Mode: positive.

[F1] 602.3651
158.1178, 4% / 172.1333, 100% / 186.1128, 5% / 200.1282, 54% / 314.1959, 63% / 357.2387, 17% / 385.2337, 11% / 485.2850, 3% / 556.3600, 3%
Best ion formula, uncertain: C29H52N3O10+. tR 5.0 min.
Assigned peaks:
m/z 385.2337 C19H33N2O6+
m/z 357.2387 C18H33N2O5+
m/z 314.1959 C16H28NO5+
m/z 200.1282 C10H18NO3+
m/z 186.1128 C9H16NO3+
m/z 172.1333 C9H18NO2+

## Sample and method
Organism or sample type: Bacillus cereus
MS platform: Q Exactive
Preparation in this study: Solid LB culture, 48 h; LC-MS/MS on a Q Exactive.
This injection: genotype: eps mutant; time: 48 h; strain: AH187; medium: LB agar
Study: Baccereus
Keywords: Bacillus cereus mutants
Repository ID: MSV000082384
